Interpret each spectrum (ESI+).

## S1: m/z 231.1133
s (over 50%) | 158.0969 [C11H12N+]
m (15 to 50%) | 188.0712 [C11H10NO2+] 214.0868 [C13H12NO2+] 130.0657 [C9H8N+ indolylmethyl (quinolinium)] 168.0813 [C12H10N+] 146.0606 [C9H8NO+] 231.1135 [C13H15N2O2+ (precursor)] 159.1006
w (up to 15%) | 144.0813 [C10H10N+] 143.0734 74.0245 [C2H4NO2+] 154.0657 [C11H8N+] 215.0903 189.0749
What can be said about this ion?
Putatively Tetrahydroharman-3-carboxylic acid (C13H14N2O2, [M+H]+): c1cccc2[nH]c3c(c12)CC(C(=O)O)NC3C. (Alkaloids and derivatives > Harmala alkaloids). Observed at 6.9 min.

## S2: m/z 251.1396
s (over 50%) | 105.0705 [C8H9+]
m (15 to 50%) | 122.0970 [C8H12N+] 84.0452 [C4H6NO+] 234.1131 [C13H16NO3+]
w (up to 15%) | 251.1400 [C13H19N2O3+ (precursor)] 106.0738 205.1344 [C12H17N2O+] 130.0504 [C5H8NO3+] 235.1165 123.1005
Best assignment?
Ion C13H19N2O3+, likely [M+H]+ of C13H18N2O3; structure open. Confidence 0.99. Observed at 6.9 min.
Ranked candidates for C13H18N2O3 [M+H]+: 2-amino-5-oxo-5-(2-phenylethylamino)pentanoic acid, NC(CCC(=O)NCCc1ccccc1)C(=O)O (in silico) 0.23; not listed 0.77

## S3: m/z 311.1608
s (over 50%) | 107.0499 [C7H7O+] 205.1190 [C8H17N2O4+]
m (15 to 50%) | 60.0454 [C2H6NO+] 118.0870 [C5H12NO2+] 159.1134 [C7H15N2O2+] 211.0543 72.0816 [C4H10N+]
w (up to 15%) | 73.0657 [C4H9O+] 206.1225 133.0868 [C6H13O3+] 108.0531 165.0488 101.0603 [C5H9O2+] 187.1083 [C8H15N2O3+]
What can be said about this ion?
Ion C15H23N2O5+, likely [M+H]+ of C15H22N2O5; structure open. Confidence 0.99. Observed at 6.9 min.

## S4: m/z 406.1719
s (over 50%) | 167.0708 [C9H11O3+] 227.0921 [C11H15O5+]
m (15 to 50%) | 323.1974 209.0816 [C11H13O4+] 107.0499 [C7H7O+]
w (up to 15%) | 371.2189 168.0743 86.0972 164.1073 [C10H14NO+] 70.0660 85.0291 [C4H5O2+] 389.2319 228.0959 177.0554 [C10H9O3+]
What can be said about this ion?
Ion C17H28NO10+, likely [M+NH4]+ of C17H24O10; structure open. Confidence 1.00. Observed at 6.9 min.

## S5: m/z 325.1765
s (over 50%) | 107.0498 [C7H7O+] 219.1347 [C9H19N2O4+] 74.0609 [C3H8NO+]
m (15 to 50%) | 118.0869 [C5H12NO2+]
w (up to 15%) | 173.1291 [C8H17N2O2+] 220.1380 72.0816 [C4H10N+] 108.0532 325.1785 [C16H25N2O5+ (precursor)] 201.1239 [C9H17N2O3+]
Best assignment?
Ion C16H25N2O5+, likely [M+H]+ of C16H24N2O5; structure open. Confidence 0.99. Observed at 6.9 min.

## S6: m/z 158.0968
s (over 50%) | 158.0969 [C11H12N+ (precursor)]
m (15 to 50%) | 143.0734 [C10H9N+•]
w (up to 15%) | 130.0657 [C9H8N+] 144.0770 112.0763 131.0861 [C10H11+] 72.0452 117.0579 117.0700 [C9H9+] 98.0609 84.0815 70.0660 [C4H8N+] 140.0713 67.0552 [C5H7+]
What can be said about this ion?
Composition C11H12N+; not identified further. May be an in-source fragment. Confidence 0.94. Observed at 6.9 min.

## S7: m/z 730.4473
s (over 50%) | 730.4481 [C32H60N9O10+ (precursor)] 129.1029 [C6H13N2O+] 84.0816 [C5H10N+]
m (15 to 50%) | 86.0971 [C5H12N+] 173.1290 [C8H17N2O2+] 72.0816 [C4H10N+]
w (up to 15%) | 185.1655 [C10H21N2O+] 70.0660 [C4H8N+] 719.3748 101.0716 [C4H9N2O+] 323.1973 133.0607 [C4H9N2O3+] 130.1064 296.1993 [C15H26N3O3+]
What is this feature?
Ion C32H60N9O10+, likely [M+H]+ of C32H59N9O10; structure open. Confidence 0.95. Observed at 6.9 min.

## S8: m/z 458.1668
s (over 50%) | 440.1568 [C20H26NO10+] 137.0602 [C8H9O2+] 216.0877 [C9H14NO5+] 90.0557 [C3H8NO2+] 86.0971 [C5H12N+] 104.1076 [C5H14NO+]
m (15 to 50%) | 184.0736 [C9H12O4+•] 458.1636 [C20H28NO11+ (precursor)] 234.0981 [C9H16NO6+] 84.0816 [C5H10N+] 72.0817 [C4H10N+] 97.0289 [C5H5O2+] 107.0497 [C7H7O+] 70.0659 [C4H8N+]
Annotation?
Formula only (level 4): C20H27NO11, [M+H]+. Observed at 6.9 min.

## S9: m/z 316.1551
s (over 50%) | 102.0920 [C5H12NO+]
m (15 to 50%) | 107.0498 [C7H7O+] 123.1174 [C9H15+] 104.0714 [C4H10NO2+]
w (up to 15%) | 81.0707 [C6H9+] 210.1131 [C11H16NO3+] 84.0816 [C5H10N+] 316.1588 [C18H22NO4+ (precursor)] 62.0610 [C2H8NO+] 115.0396 [C5H7O3+] 87.0448 [C4H7O2+]
Identity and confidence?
Composition C18H22NO4+; not identified further. Confidence 0.99. Observed at 6.9 min.

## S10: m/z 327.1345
s (over 50%) | 107.0498 [C7H7O+] 221.0928 [C11H13N2O3+] 203.0822 [C11H11N2O2+]
m (15 to 50%) | 175.0872 [C10H11N2O+] 157.0766 [C10H9N2+] 158.0606 [C10H8NO+] 130.0658 [C9H8N+]
w (up to 15%) | 98.9850 204.0860 108.0533 222.0953 132.0450 [C8H6NO+] 89.0604 176.0909
Identity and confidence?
Ion C18H19N2O4+, likely [M+H]+ of C18H18N2O4; structure open. Confidence 0.97. Observed at 6.9 min.

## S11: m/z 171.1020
s (over 50%) | 107.0862 [C8H11+] 153.0916 [C9H13O2+] 171.1022 [C9H15O3+ (precursor)] 89.0717
m (15 to 50%) | 67.0552 [C5H7+] 72.0453 111.0448 [C6H7O2+] 81.0707 [C6H9+] 79.0550 [C6H7+] 109.1018 [C8H13+] 126.0556 83.0864 [C6H11+] 125.0967 [C8H13O+]
w (up to 15%) | 111.0811 [C7H11O+]
What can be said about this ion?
Ion C9H15O3+, likely [M+H]+ of C9H14O3; structure open. Confidence 0.96. Observed at 6.9 min.

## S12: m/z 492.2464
s (over 50%) | 141.1027 [C7H13N2O+] 86.0972 [C5H12N+] 159.0922 [C10H11N2+] 300.1716 [C17H22N3O2+]
m (15 to 50%) | 130.0658 [C9H8N+] 272.1768 [C16H22N3O+] 113.1080 [C6H13N2+] 132.0813 [C9H10N+] 492.2484 [C23H34N5O7+ (precursor)] 301.1748 474.2376 [C23H32N5O6+] 187.0873 [C11H11N2O+]
w (up to 15%) | 387.2036 [C20H27N4O4+] 107.0497 [C7H7O+]
What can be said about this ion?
Ion C23H34N5O7+, likely [M+H]+ of C23H33N5O7; structure open. Class: Polypeptides. Confidence 1.00. Observed at 6.9 min.
Ranked candidates for C23H33N5O7 [M+H]+: CCC(C)C(N)C(=O)NC(Cc1c[nH]c2ccccc12)C(=O)NC(CO)C(=O)NC(CO)C(=O)O (in silico) 0.17; not listed 0.83

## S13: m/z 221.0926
s (over 50%) | 175.0873 [C10H11N2O+] 158.0605 [C10H8NO+]
m (15 to 50%) | 130.0657 [C9H8N+] 221.0941 [C11H13N2O3+ (precursor)] 157.0766 [C10H9N2+] 203.0826 [C11H11N2O2+] 132.0450 [C8H6NO+] 194.0819 [C10H12NO3+] 119.0498 [C8H7O+] 91.0550 [C7H7+] 58.0661 [C3H8N+] 178.1232
w (up to 15%) | 176.0906 163.1237
Annotation?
Composition C11H13N2O3+; not identified further. Confidence 1.00. Observed at 6.9 min.

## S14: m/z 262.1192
s (over 50%) | 234.1245 [C12H16N3O2+]
m (15 to 50%) | 113.0701 157.0765 [C10H9N2+] 235.1278
w (up to 15%) | 262.1207 [C13H16N3O3+ (precursor)] 128.0712 [C6H10NO2+] 175.0873 [C10H11N2O+] 150.0556 [C8H8NO2+] 203.0824 [C11H11N2O2+] 120.0799 176.0712 [C10H10NO2+] 158.0604 [C10H8NO+] 130.0658 [C9H8N+] 184.1341
What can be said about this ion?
Ion C13H16N3O3+, likely [M+H]+ of C13H15N3O3; structure open. Confidence 0.94. Observed at 6.9 min.

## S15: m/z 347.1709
s (over 50%) | 167.1072 [C10H15O2+] 185.1179 [C10H17O3+]
m (15 to 50%) | 149.0966 [C10H13O+] 329.1144 111.0811 [C7H11O+] 93.0707 [C7H9+] 109.0654 [C7H9O+] 121.1017 [C9H13+] 151.0760 [C9H11O2+] 107.0498 [C7H7O+] 168.1109 131.0862 [C10H11+]
w (up to 15%) | 330.1171 186.1212
Annotation?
Ion C16H27O8+, likely [M+H]+ of C16H26O8; structure open. Confidence 0.95. Observed at 6.9 min.

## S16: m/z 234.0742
s (over 50%) | 234.0747 [C10H13NNaO4+ (precursor)]
m (15 to 50%) | 216.0642 [C10H11NNaO3+]
w (up to 15%) | 105.0707 [C8H9+] 156.1389 217.0982 174.1497 107.0499 [C7H7O+] 175.0757 217.1234 100.0764 [C5H10NO+] 95.0863 [C7H11+] 121.0656 [C8H9O+] 217.0669 79.0552 [C6H7+]
Annotation?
Ion C10H13NNaO4+, likely [M+Na]+ of C10H13NO4; structure open. Confidence 0.93. Observed at 7.0 min.

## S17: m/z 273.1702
s (over 50%) | 93.0707 [C7H9+] 103.0550 [C8H7+] 107.0499 [C7H7O+] 101.0604 [C5H9O2+] 131.0498 [C9H7O+] 129.0553 [C6H9O3+] 237.1491 [C14H21O3+] 79.0551 [C6H7+]
m (15 to 50%) | 256.0972 210.0924 67.0552 [C5H7+] 219.1389 [C14H19O2+] 119.0861 [C9H11+] 91.0550 [C7H7+]
What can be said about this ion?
Best ion formula, uncertain: C14H25O5+. Confidence 0.86. Observed at 7.0 min.

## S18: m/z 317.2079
s (over 50%) | 84.0816 [C5H10N+] 317.2083 [C15H29N2O5+ (precursor)]
m (15 to 50%) | 129.1030 [C6H13N2O+] 130.0869 [C6H12NO2+]
w (up to 15%) | 254.1392 [C13H20NO4+] 97.1019 [C7H13+] 137.0603 [C8H9O2+] 147.1131 [C6H15N2O2+] 281.1867 [C15H25N2O3+] 125.0966 [C8H13O+] 107.0499 [C7H7O+] 159.1131 [C7H15N2O2+] 85.0848 121.0652 [C8H9O+]
What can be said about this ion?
Ion C15H29N2O5+, likely [M+H]+ of C15H28N2O5; structure open. Class: Carboxylic acids and derivatives. Confidence 0.94. Observed at 7.0 min.
Ranked candidates for C15H28N2O5 [M+H]+: 9-[[(1S)-5-amino-1-carboxypentyl]amino]-9-oxononanoic acid, NCCCCC(NC(=O)CCCCCCCC(=O)O)C(=O)O (in silico) 0.15; 9-[[(5S)-5-amino-5-carboxypentyl]amino]-9-oxononanoic acid, NC(CCCCNC(=O)CCCCCCCC(=O)O)C(=O)O 0.07; not listed 0.78

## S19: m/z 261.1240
s (over 50%) | 98.0608 [C5H8NO+] 243.1136 [C14H15N2O2+]
m (15 to 50%) | 126.0556 [C6H8NO2+] 244.1173
w (up to 15%) | 184.1339 70.0660 [C4H8N+] 116.0713 [C5H10NO2+] 244.1915 87.0448 [C4H7O2+] 88.0764 [C4H10NO+] 130.0656 [C9H8N+] 261.1245 [C14H17N2O3+ (precursor)] 99.0641 128.0713 [C6H10NO2+]
Which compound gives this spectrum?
Composition C14H17N2O3+; not identified further. Confidence 1.00. Observed at 7.0 min.

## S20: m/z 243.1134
s (over 50%) | 243.1137 [C14H15N2O2+ (precursor)] 98.0608 [C5H8NO+]
m (15 to 50%) | 126.0556 [C6H8NO2+]
w (up to 15%) | 70.0660 [C4H8N+] 228.0901 102.0921 99.0639 86.0972
Which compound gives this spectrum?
Composition C14H15N2O2+; not identified further. Confidence 1.00. Co-elutes with S19, which gives this ion as a fragment: possibly formed in the source. Observed at 7.0 min.

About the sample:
Organism or sample type: Cyrtopodium glutiniferum
Mass spectrometer: Q Exactive Plus
Study design: Extracts of the orchid Cyrtopodium glutiniferum from the Brazilian Atlantic Forest were profiled by LC-MS for bioprospecting of potentially therapeutic compounds. Runs come from two sample groups, each with three samples injected in triplicate.
Preparation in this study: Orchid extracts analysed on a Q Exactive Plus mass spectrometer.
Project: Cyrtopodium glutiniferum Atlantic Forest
